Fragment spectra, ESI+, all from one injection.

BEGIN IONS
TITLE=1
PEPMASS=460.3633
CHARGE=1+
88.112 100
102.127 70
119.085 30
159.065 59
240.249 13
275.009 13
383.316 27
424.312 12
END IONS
Composition C25H50NO6+; not identified further. Eluted at 1221 s. CE 30.
Fragment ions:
m/z 159.065 C7H11O4+
m/z 119.085 C9H11+

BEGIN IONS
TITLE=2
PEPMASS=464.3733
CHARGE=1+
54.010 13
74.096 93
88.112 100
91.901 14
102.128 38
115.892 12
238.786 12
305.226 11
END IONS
Composition C28H50NO4+; not identified further. Eluted at 1222 s. CE 30.
Fragment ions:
m/z 102.128 C6H16N+
m/z 88.112 C5H14N+
m/z 74.096 C4H12N+

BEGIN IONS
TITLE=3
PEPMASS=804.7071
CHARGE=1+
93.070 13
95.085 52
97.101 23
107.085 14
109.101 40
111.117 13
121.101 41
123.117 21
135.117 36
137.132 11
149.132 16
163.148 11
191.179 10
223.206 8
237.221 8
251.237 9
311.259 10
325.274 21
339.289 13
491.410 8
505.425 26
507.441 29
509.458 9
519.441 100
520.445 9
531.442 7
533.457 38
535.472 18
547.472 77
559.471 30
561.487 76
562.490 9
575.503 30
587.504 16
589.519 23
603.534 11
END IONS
Lipid: TG 47:3 (C50H90O6, [M+NH4]+). Eluted at 1222 s. CE 30.
Fragment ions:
m/z 603.534 C39H71O4+
m/z 589.519 C38H69O4+
m/z 587.504 C38H67O4+
m/z 575.503 C37H67O4+
m/z 561.487 C36H65O4+
m/z 559.471 C36H63O4+
m/z 547.472 C35H63O4+
m/z 535.472 C34H63O4+
m/z 533.457 C34H61O4+
m/z 519.441 C33H59O4+
m/z 507.441 C32H59O4+
m/z 505.425 C32H57O4+
m/z 491.410 C31H55O4+
m/z 339.289 C21H39O3+
m/z 325.274 C20H37O3+
m/z 251.237 C17H31O+
m/z 237.221 C16H29O+
m/z 223.206 C15H27O+
m/z 191.179 C14H23+
m/z 163.148 C12H19+
m/z 149.132 C11H17+
m/z 137.132 C10H17+
m/z 135.117 C10H15+
m/z 123.117 C9H15+
m/z 121.101 C9H13+
m/z 111.117 C8H15+
m/z 109.101 C8H13+
m/z 107.085 C8H11+
m/z 97.101 C7H13+
m/z 95.085 C7H11+
m/z 93.070 C7H9+

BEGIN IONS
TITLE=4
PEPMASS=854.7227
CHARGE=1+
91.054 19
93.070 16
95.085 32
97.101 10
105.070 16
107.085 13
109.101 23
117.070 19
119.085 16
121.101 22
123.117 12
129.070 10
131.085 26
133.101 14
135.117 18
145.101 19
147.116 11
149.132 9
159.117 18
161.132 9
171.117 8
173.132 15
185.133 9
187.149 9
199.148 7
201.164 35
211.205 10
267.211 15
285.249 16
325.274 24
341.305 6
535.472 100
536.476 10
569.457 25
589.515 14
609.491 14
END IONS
C54H96NO6+; most likely C54H92O6 as [M+NH4]+. No structure assigned. Eluted at 1222 s. CE 30.
Fragment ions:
m/z 569.457 C37H61O4+
m/z 535.472 C34H63O4+
m/z 341.305 C21H41O3+
m/z 325.274 C20H37O3+
m/z 267.211 C20H27+
m/z 211.205 C14H27O+
m/z 201.164 C15H21+
m/z 199.148 C15H19+
m/z 187.149 C14H19+
m/z 185.133 C14H17+
m/z 173.132 C13H17+
m/z 171.117 C13H15+
m/z 161.132 C12H17+
m/z 159.117 C12H15+
m/z 149.132 C11H17+
m/z 147.116 C11H15+
m/z 145.101 C11H13+
m/z 135.117 C10H15+
m/z 133.101 C10H13+
m/z 131.085 C10H11+
m/z 129.070 C10H9+
m/z 123.117 C9H15+
m/z 121.101 C9H13+
m/z 119.085 C9H11+
m/z 117.070 C9H9+
m/z 109.101 C8H13+
m/z 107.085 C8H11+
m/z 105.070 C8H9+
m/z 97.101 C7H13+
m/z 95.085 C7H11+
m/z 93.070 C7H9+
m/z 91.054 C7H7+

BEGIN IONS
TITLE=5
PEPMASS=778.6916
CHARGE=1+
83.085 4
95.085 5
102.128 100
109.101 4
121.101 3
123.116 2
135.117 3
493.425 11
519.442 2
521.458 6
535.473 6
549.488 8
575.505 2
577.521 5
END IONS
Composition C48H92NO6+; not identified further. Class: Glycerolipids. Eluted at 1224 s. CE 30.
Fragment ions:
m/z 549.488 C35H65O4+
m/z 493.425 C31H57O4+
m/z 95.085 C7H11+

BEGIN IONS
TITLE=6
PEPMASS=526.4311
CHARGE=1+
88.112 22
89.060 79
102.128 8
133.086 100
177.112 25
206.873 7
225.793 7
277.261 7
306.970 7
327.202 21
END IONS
Composition C27H60NO8+; not identified further. Eluted at 1225 s. CE 30.

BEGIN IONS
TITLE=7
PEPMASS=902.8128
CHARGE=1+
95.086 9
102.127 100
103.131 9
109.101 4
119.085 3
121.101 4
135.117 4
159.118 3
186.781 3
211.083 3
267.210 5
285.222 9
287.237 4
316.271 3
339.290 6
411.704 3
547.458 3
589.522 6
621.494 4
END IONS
Composition C57H108NO6+; not identified further. Eluted at 1225 s. CE 30.
Fragment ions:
m/z 339.290 C21H39O3+
m/z 267.210 C20H27+
m/z 95.086 C7H11+

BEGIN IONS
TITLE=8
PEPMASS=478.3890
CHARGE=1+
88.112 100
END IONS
Composition C29H52NO4+; not identified further. Class: Steroids and steroid derivatives. Eluted at 1225 s. CE 30.
Fragment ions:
m/z 88.112 C5H14N+

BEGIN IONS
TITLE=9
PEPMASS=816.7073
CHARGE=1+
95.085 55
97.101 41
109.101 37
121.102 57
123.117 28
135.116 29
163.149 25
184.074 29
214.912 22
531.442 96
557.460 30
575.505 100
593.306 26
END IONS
Level 3: TG 48:4 | C51H90O6 | [M+NH4]+. Eluted at 1226 s. CE 30.
Fragment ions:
m/z 135.116 C10H15+
m/z 123.117 C9H15+
m/z 121.102 C9H13+
m/z 109.101 C8H13+
m/z 97.101 C7H13+
m/z 95.085 C7H11+

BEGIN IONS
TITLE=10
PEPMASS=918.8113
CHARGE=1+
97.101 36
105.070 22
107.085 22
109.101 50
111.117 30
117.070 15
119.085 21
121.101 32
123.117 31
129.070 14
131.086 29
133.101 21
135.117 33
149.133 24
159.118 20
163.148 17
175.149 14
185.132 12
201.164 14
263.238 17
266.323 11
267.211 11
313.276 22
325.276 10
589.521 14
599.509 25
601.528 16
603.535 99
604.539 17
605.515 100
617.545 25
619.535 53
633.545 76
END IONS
Composition C57H108NO7+; not identified further. Eluted at 1226 s. CE 30.
Fragment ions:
m/z 633.545 C40H73O5+
m/z 605.515 C38H69O5+
m/z 603.535 C39H71O4+
m/z 313.276 C22H35N+•
m/z 267.211 C20H27+
m/z 201.164 C15H21+
m/z 185.132 C14H17+
m/z 175.149 C13H19+
m/z 163.148 C12H19+
m/z 149.133 C11H17+
m/z 135.117 C10H15+
m/z 133.101 C10H13+
m/z 131.086 C10H11+
m/z 129.070 C10H9+
m/z 123.117 C9H15+
m/z 121.101 C9H13+
m/z 119.085 C9H11+
m/z 117.070 C9H9+
m/z 111.117 C8H15+
m/z 109.101 C8H13+
m/z 107.085 C8H11+
m/z 105.070 C8H9+
m/z 97.101 C7H13+

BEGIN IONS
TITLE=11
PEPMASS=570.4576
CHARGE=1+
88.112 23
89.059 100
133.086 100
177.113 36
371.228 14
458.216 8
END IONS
Composition C29H64NO9+; not identified further. Eluted at 1226 s. CE 30.
Fragment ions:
m/z 371.228 C16H35O9+
m/z 177.113 C8H17O4+
m/z 133.086 C6H13O3+
m/z 89.059 C4H9O2+

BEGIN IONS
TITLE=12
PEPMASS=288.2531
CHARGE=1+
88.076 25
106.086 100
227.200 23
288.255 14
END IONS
Lauryl diethanolamide, CCCCCCCCCCCC(=O)N(CCO)CCO or a close isomer (C16H33NO3, [M+H]+). Class: Fatty Acyls. Eluted at 1226 s. CE 30.
Chance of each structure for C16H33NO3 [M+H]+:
Lauryl diethanolamide, CCCCCCCCCCCC(=O)N(CCO)CCO 0.16
none of these 0.84
Fragment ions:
m/z 288.255 C16H34NO3+ (precursor)
m/z 227.200 C14H27O2+ loss of C2H7NO
m/z 106.086 C4H12NO2+
m/z 88.076 C4H10NO+

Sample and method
Source: Caenorhabditis elegans
Acquired on: Thermo Orbitrap ID-X Tribrid
Medium: NGM plates with OP50, 51 mM NaCl
Time: day 1 adult
Genotype: wild type
Material: whole worms (day 1 adults)
Method: positive mode lipidomics, C18
This injection: sample source: C.Elegans tissue
Title: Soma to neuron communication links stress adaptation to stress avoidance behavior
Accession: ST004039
